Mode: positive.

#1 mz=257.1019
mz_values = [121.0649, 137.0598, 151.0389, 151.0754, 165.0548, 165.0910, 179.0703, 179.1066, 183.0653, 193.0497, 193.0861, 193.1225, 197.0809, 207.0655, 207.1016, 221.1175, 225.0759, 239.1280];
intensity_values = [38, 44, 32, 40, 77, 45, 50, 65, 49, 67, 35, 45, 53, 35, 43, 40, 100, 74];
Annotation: Likely formula C12H16O6 ([M+H]+, ion C12H17O6+). Confidence 0.93. RT = 806 s.
Peaks: m/z 121.0649 C8H9O+ (loss of C4H8O5); m/z 137.0598 C8H9O2+ (loss of C4H8O4); m/z 151.0389 C8H7O3+ (loss of C4H10O3); m/z 151.0754 C9H11O2+ (loss of C3H6O4); m/z 165.0548 C9H9O3+ (loss of C3H8O3); m/z 165.0910 C10H13O2+ (loss of C2H4O4); m/z 179.0703 C10H11O3+ (loss of C2H6O3); m/z 179.1066 C11H15O2+ (loss of CH2O4); m/z 183.0653 C9H11O4+ (loss of C3H6O2); m/z 193.0497 C10H9O4+ (loss of C2H8O2); m/z 193.0861 C11H13O3+ (loss of CH2O2 + H2O); m/z 197.0809 C10H13O4+ (loss of C2H4O2); m/z 207.0655 C11H11O4+ (loss of CH6O2); m/z 225.0759 C11H13O5+ (loss of CH4O)

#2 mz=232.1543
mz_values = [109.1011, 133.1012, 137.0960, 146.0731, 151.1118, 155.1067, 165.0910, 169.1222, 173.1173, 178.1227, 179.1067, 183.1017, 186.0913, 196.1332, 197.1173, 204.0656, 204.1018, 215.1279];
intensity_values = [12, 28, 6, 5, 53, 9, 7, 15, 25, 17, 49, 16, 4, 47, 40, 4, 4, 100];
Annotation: Composition C11H22NO4+; not identified further. Confidence 1.00. RT = 806 s.
Peaks: m/z 109.1011 C8H13+ (loss of C3H9NO4); m/z 133.1012 C10H13+ (loss of CH9NO4); m/z 137.0960 C9H13O+ (loss of C2H9NO3); m/z 151.1118 C10H15O+ (loss of CH7NO3); m/z 155.1067 C9H15O2+ (loss of C2H7NO2); m/z 165.0910 C10H13O2+ (loss of CH9NO2); m/z 169.1222 C10H17O2+ (loss of CH5NO2); m/z 173.1173 C9H17O3+ (loss of C2H5NO); m/z 178.1227 C11H16NO+ (loss of 3 H2O); m/z 179.1067 C11H15O2+ (loss of 2 H2O + NH3); m/z 183.1017 C10H15O3+ (loss of CH7NO); m/z 196.1332 C11H18NO2+ (loss of 2 H2O); m/z 197.1173 C11H17O3+ (loss of H2O + NH3); m/z 215.1279 C11H19O4+ (loss of NH3)

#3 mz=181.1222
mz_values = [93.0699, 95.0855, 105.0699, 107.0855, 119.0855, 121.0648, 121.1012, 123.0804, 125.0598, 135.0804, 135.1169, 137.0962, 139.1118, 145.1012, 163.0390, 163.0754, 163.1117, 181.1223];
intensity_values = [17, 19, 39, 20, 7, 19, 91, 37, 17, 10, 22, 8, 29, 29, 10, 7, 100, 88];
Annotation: Composition C11H17O2+; not identified further. Confidence 1.00. RT = 806 s.
Peaks: m/z 93.0699 C7H9+ (loss of C4H8O2); m/z 95.0855 C7H11+ (loss of C4H6O2); m/z 105.0699 C8H9+ (loss of C3H8O2); m/z 107.0855 C8H11+ (loss of C3H6O2); m/z 119.0855 C9H11+ (loss of C2H6O2); m/z 121.0648 C8H9O+ (loss of C3H8O); m/z 121.1012 C9H13+ (loss of C2H4O2); m/z 123.0804 C8H11O+ (loss of C3H6O); m/z 125.0598 C7H9O2+ (loss of C4H8); m/z 135.0804 C9H11O+ (loss of C2H6O); m/z 135.1169 C10H15+ (loss of CH2O2); m/z 137.0962 C9H13O+ (loss of C2H4O); m/z 139.1118 C9H15O+ (loss of C2H2O); m/z 145.1012 C11H13+ (loss of 2 H2O); m/z 163.1117 C11H15O+ (loss of H2O); m/z 181.1223 C11H17O2+ precursor

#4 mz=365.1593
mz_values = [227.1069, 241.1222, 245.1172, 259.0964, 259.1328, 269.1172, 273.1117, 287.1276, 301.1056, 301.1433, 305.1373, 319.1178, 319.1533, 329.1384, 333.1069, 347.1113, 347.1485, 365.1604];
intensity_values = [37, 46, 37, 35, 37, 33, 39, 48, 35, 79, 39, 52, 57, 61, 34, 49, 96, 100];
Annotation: Likely formula C19H24O7 ([M+H]+, ion C19H25O7+). Confidence 0.89. RT = 802 s.
Peaks: m/z 227.1069 C15H15O2+ (loss of C4H10O5); m/z 241.1222 C16H17O2+ (loss of C3H8O5); m/z 245.1172 C15H17O3+ (loss of C4H8O4); m/z 259.0964 C15H15O4+ (loss of C4H10O3); m/z 259.1328 C16H19O3+ (loss of C3H6O4); m/z 269.1172 C17H17O3+ (loss of C2H8O4); m/z 273.1117 C16H17O4+ (loss of C3H8O3); m/z 287.1276 C17H19O4+ (loss of C2H6O3); m/z 301.1433 C18H21O4+ (loss of CH2O2 + H2O); m/z 319.1178 C17H19O6+ (loss of C2H6O); m/z 319.1533 C18H23O5+ (loss of CH2O2); m/z 329.1384 C19H21O5+ (loss of 2 H2O); m/z 347.1485 C19H23O6+ (loss of H2O); m/z 365.1604 C19H25O7+ precursor

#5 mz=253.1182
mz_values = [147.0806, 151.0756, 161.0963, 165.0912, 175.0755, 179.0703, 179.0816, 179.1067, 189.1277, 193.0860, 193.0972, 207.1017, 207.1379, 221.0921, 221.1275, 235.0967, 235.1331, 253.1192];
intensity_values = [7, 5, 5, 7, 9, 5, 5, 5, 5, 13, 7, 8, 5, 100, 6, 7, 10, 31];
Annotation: Likely formula C12H16N2O4 ([M+H]+, ion C12H17N2O4+). Confidence 0.97. RT = 804 s.
Peaks: m/z 147.0806 C10H11O+ (loss of C2H6N2O3); m/z 151.0756 C9H11O2+ (loss of C3H6N2O2); m/z 161.0963 C11H13O+ (loss of CH4N2O3); m/z 165.0912 C10H13O2+ (loss of C2H4N2O2); m/z 175.0755 C11H11O2+ (loss of CH6N2O2); m/z 179.0703 C10H11O3+ (loss of C2H6N2O); m/z 179.0816 C9H11N2O2+ (loss of C3H6O2); m/z 179.1067 C11H15O2+ (loss of CH2N2O2); m/z 193.0860 C11H13O3+ (loss of CH4N2O); m/z 193.0972 C10H13N2O2+ (loss of C2H4O2); m/z 221.0921 C11H13N2O3+ (loss of CH4O); m/z 253.1192 C12H17N2O4+ precursor

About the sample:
Source given for the study: environmental samples
Extract: PPL solid-phase extraction
Method: laboratory 24
Material: algae extract 5% in marine DOM
Project: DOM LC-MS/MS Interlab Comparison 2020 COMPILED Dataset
